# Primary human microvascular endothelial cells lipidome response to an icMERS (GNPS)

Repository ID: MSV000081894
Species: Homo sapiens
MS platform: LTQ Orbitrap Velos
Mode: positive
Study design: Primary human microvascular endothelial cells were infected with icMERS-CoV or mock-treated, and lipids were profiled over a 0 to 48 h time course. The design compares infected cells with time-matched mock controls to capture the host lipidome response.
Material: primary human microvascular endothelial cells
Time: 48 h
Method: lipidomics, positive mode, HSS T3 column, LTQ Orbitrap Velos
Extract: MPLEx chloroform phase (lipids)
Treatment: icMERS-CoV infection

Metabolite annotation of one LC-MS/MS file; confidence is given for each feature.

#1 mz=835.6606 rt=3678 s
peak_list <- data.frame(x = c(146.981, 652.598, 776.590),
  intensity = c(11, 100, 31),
  annotation = c("C2H5NaO4P+", NA, "C44H84NNaO6P+ (C3H9N lost)"))
Which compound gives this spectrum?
[M+Na]+ of SM 42:2;O2, C47H93N2O6P.

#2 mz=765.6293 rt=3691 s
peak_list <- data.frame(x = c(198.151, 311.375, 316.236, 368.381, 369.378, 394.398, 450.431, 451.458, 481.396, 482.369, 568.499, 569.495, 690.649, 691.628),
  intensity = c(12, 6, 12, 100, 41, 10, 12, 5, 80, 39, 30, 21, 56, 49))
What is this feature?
Unknown.

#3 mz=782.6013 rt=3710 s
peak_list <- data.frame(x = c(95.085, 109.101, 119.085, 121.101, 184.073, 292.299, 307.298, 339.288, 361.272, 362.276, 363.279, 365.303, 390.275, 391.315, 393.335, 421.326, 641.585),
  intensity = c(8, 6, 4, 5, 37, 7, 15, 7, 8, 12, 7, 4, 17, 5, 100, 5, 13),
  annotation = c("C7H11+", "C8H13+", "C9H11+", "C9H13+", "C5H15NO4P+", "C20H38N+", "C21H39O+", "C21H39O3+", "C23H37O3+", NA, NA, "C23H41O3+", NA, NA, "C25H45O3+", NA, "C43H77O3+"))
Identity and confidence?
The ion is C45H85NO7P+. Likely class: Glycerophospholipids.

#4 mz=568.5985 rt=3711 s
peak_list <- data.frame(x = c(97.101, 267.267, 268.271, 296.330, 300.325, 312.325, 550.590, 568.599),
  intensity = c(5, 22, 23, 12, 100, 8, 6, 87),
  annotation = c("C7H13+", "C18H35O+", NA, "C20H42N+", "C19H42NO+", "C20H42NO+", "C37H76NO+ (H2O lost)", "C37H78NO2+ (precursor)"))
Identity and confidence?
C37H78NO2+ fits the precursor and fragments; [M+H]+ of C37H77NO2. Structure not assigned.

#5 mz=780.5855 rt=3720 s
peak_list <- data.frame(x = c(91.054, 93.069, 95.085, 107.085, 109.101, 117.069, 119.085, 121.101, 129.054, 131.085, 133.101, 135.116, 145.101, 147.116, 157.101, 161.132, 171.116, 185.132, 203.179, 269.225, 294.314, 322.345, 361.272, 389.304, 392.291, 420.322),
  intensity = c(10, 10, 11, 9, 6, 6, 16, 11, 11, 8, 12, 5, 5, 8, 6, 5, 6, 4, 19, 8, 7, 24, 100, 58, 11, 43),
  annotation = c("C7H7+", "C7H9+", "C7H11+", "C8H11+", "C8H13+", "C9H9+", "C9H11+", "C9H13+", "C6H9O3+", "C10H11+", "C10H13+", "C10H15+", "C11H13+", "C11H15+", "C12H13+", "C12H17+", "C13H15+", "C14H17+", "C15H23+", "C20H29+", "C20H40N+", "C22H44N+", "C23H37O3+", "C25H41O3+", NA, NA))
Which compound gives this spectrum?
The ion is C45H83NO7P+.

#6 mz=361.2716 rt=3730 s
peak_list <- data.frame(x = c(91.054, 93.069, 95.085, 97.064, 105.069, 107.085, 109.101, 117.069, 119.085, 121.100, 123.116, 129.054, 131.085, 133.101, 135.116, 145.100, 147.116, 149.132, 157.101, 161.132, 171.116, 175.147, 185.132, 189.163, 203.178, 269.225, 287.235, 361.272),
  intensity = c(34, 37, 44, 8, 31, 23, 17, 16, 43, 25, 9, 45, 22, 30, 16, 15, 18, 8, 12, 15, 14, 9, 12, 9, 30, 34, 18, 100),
  annotation = c("C7H7+", "C7H9+", "C7H11+", "C6H9O+", "C8H9+", "C8H11+", "C8H13+", "C9H9+", "C9H11+", "C9H13+", "C9H15+", "C6H9O3+", "C10H11+", "C10H13+", "C10H15+", "C11H13+", "C11H15+", "C11H17+", "C12H13+", "C12H17+", "C13H15+", "C13H19+", "C14H17+", "C14H21+", "C15H23+", "C20H29+ (C3H8O3 lost)", "C20H31O+ (C3H6O2 lost)", "C23H37O3+ (precursor)"))
Identity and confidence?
The ion is C23H37O3+.

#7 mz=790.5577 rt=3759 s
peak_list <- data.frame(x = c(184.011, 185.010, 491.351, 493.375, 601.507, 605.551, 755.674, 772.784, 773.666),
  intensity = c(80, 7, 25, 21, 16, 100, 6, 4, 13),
  annotation = c(NA, NA, NA, "C29H51NO5+•", NA, NA, NA, NA, NA))
Annotation?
Fragments are those of a phosphatidylserine. Mass fits PS 36:1, C42H80NO10P, as [M+H]+.

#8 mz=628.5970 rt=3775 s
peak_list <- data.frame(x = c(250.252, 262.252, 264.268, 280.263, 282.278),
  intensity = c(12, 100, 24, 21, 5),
  annotation = c("C17H32N+", "C18H32N+", "C18H34N+", "C18H34NO+", "C18H36NO+"))
Best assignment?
The ion is C42H78NO2+.

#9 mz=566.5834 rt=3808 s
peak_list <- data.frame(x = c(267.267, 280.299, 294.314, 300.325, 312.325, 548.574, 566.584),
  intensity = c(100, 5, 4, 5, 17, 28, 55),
  annotation = c("C18H35O+", "C19H38N+", "C20H40N+", "C19H42NO+", "C20H42NO+", "C37H74NO+ (H2O lost)", "C37H76NO2+ (precursor)"))
What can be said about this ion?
C37H76NO2+; most likely C37H75NO2 as [M+H]+. No structure assigned.

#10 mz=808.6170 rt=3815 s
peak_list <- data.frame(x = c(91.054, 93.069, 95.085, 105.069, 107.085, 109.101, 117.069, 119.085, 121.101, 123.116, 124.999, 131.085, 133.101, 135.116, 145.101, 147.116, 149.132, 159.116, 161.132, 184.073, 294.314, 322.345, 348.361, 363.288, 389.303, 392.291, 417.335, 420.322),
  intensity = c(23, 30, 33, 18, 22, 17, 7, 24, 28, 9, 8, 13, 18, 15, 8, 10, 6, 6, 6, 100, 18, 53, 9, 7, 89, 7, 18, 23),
  annotation = c("C7H7+", "C7H9+", "C7H11+", "C8H9+", "C8H11+", "C8H13+", "C9H9+", "C9H11+", "C9H13+", "C9H15+", "C2H6O4P+", "C10H11+", "C10H13+", "C10H15+", "C11H13+", "C11H15+", "C11H17+", "C12H15+", "C12H17+", "C5H15NO4P+", "C20H40N+", "C22H44N+", "C24H46N+", "C23H39O3+", "C25H41O3+", NA, "C27H45O3+", "C22H47NO4P+"))
What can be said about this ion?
The ion is C47H87NO7P+.

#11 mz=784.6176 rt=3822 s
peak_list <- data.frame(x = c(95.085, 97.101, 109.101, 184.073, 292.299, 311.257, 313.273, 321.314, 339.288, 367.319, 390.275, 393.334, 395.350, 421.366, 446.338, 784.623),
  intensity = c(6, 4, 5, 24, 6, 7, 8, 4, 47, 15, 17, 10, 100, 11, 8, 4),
  annotation = c("C7H11+", "C7H13+", "C8H13+", "C5H15NO4P+", "C20H38N+", "C19H35O3+", "C19H37O3+", "C22H41O+", "C21H39O3+", "C23H43O3+", "C20H41NO4P+", "C25H45O3+", "C25H47O3+", "C27H49O3+", "C24H49NO4P+", "C45H87NO7P+ (precursor)"))
Identity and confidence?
[M+H]+ of PE O-40:3, C45H86NO7P.

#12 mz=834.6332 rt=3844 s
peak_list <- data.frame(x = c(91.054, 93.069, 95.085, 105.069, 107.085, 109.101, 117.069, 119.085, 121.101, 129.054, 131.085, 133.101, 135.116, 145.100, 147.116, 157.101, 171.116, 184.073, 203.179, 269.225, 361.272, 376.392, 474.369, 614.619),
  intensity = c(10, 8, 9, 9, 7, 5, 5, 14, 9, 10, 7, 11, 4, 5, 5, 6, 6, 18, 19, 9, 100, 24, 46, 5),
  annotation = c("C7H7+", "C7H9+", "C7H11+", "C8H9+", "C8H11+", "C8H13+", "C9H9+", "C9H11+", "C9H13+", "C6H9O3+", "C10H11+", "C10H13+", "C10H15+", "C11H13+", "C11H15+", "C12H13+", "C13H15+", "C5H15NO4P+", "C15H23+", "C20H29+", "C23H37O3+", "C26H50N+", "C26H53NO4P+", "C42H80NO+"))
Best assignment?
The ion is C49H89NO7P+. Likely class: Glycerophospholipids.

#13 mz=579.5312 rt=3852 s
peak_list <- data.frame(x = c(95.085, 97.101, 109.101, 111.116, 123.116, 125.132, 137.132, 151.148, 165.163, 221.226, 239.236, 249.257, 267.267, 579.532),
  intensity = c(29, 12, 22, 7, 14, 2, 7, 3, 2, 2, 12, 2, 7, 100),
  annotation = c("C7H11+", "C7H13+", "C8H13+", "C8H15+", "C9H15+", "C9H17+", "C10H17+", "C11H19+", "C12H21+", "C16H29+", "C16H31O+", "C18H33+", "C18H35O+", "C37H71O4+ (precursor)"))
Identity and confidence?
The ion is C37H71O4+.

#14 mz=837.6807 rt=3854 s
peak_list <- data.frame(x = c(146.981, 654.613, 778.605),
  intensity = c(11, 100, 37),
  annotation = c("C2H5NaO4P+", NA, "C44H86NNaO6P+ (C3H9N lost)"))
Identity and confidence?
C47H95N2NaO6P+; most likely C47H95N2O6P as [M+Na]+. No structure assigned.

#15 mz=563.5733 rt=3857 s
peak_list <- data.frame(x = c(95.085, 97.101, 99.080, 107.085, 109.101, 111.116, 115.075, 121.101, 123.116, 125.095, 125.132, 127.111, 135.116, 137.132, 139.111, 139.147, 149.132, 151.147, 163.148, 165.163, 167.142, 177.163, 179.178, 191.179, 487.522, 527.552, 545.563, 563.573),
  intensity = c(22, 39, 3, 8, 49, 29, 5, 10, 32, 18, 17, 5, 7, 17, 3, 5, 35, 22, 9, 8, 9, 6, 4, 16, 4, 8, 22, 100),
  annotation = c("C7H11+", "C7H13+", "C6H11O+", "C8H11+", "C8H13+", "C8H15+", "C6H11O2+", "C9H13+", "C9H15+", "C8H13O+", "C9H17+", "C8H15O+", "C10H15+", "C10H17+", "C9H15O+", "C10H19+", "C11H17+", "C11H19+", "C12H19+", "C12H21+", "C11H19O+", "C13H21+", "C13H23+", "C14H23+", "C35H67+ (C3H8O2 lost)", "C38H71+ (2 H2O lost)", "C38H73O+ (H2O lost)", "C38H75O2+ (precursor)"))
What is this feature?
C38H75O2+; most likely C38H74O2 as [M+H]+. No structure assigned.

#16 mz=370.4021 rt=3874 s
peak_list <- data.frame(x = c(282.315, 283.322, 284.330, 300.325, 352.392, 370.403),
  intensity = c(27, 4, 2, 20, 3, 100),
  annotation = c("C19H40N+ (C5H12O lost)", NA, "C19H42N+ (C5H10O lost)", "C19H42NO+ (C5H10 lost)", "C24H50N+ (H2O lost)", "C24H52NO+ (precursor)"))
Which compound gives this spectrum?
The ion is C24H52NO+.

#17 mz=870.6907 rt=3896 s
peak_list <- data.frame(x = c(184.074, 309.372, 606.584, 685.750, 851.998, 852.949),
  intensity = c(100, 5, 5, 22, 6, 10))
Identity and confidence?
PC 42:2, C50H96NO8P, [M+H]+; phosphatidylcholine by its class-specific fragments. Sum composition; the individual chains are not resolved.

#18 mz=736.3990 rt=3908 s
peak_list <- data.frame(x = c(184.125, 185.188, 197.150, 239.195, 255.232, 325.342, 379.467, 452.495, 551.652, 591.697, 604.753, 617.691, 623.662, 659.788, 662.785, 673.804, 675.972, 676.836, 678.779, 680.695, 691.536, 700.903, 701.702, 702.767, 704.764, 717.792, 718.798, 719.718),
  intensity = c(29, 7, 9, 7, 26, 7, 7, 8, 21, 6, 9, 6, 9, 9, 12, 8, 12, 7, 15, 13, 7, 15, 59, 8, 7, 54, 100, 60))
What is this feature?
Unassigned.

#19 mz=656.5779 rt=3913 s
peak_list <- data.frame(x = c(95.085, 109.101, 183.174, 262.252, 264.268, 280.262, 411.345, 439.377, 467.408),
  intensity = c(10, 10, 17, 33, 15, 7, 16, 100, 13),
  annotation = c("C7H11+", "C8H13+", "C12H23O+", "C18H32N+", "C18H34N+", "C18H34NO+", "C25H47O4+", "C27H51O4+", "C29H55O4+"))
Which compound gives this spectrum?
The ion is C39H78NO6+.

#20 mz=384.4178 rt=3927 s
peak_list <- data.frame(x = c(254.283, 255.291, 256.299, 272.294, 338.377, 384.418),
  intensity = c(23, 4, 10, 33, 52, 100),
  annotation = c("C17H36N+", NA, "C17H38N+", "C17H38NO+", "C23H48N+ (C2H6O lost)", "C25H54NO+ (precursor)"))
What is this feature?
The ion is C25H54NO+. Likely class: Organonitrogen compounds.

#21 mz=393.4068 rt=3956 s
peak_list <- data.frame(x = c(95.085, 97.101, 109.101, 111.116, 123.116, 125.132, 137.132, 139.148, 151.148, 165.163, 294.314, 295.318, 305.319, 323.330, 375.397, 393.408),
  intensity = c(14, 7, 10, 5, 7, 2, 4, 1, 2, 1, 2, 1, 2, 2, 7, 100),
  annotation = c("C7H11+", "C7H13+", "C8H13+", "C8H15+", "C9H15+", "C9H17+", "C10H17+", "C10H19+", "C11H19+", "C12H21+", NA, NA, "C22H41+ (C5H12O lost)", "C22H43O+ (C5H10 lost)", "C27H51+ (H2O lost)", "C27H53O+ (precursor)"))
Best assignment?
C27H53O+; most likely C27H52O as [M+H]+. No structure assigned.
Structure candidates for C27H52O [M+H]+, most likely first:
  heptacos-18-en-2-one, CCCCCCCCC=CCCCCCCCCCCCCCCCC(C)=O (9%)
  CCCCCCCCC=CCCCCCCCCCCCC(=O)CCCCC (in silico) (4%)
  heptacos-18-en-10-one, CCCCCCCCC=CCCCCCCCC(=O)CCCCCCCCC (3%)
  CCCCCCCCC=CCCCCCCCCCCCCCC(=O)CCC (in silico) (3%)
  something else (81%)

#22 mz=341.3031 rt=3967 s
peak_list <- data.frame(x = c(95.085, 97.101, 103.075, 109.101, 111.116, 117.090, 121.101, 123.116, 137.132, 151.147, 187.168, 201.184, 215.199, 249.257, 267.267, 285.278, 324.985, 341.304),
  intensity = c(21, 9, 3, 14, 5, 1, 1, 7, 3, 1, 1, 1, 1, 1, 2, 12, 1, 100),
  annotation = c("C7H11+", "C7H13+", "C5H11O2+", "C8H13+", "C8H15+", "C6H13O2+", "C9H13+", "C9H15+", "C10H17+", "C11H19+", "C11H23O2+", "C12H25O2+", "C13H27O2+", "C18H33+ (C3H8O3 lost)", "C18H35O+ (C3H6O2 lost)", "C18H37O2+ (C3H4O lost)", NA, "C21H41O3+ (precursor)"))
Best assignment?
The ion is C21H41O3+.
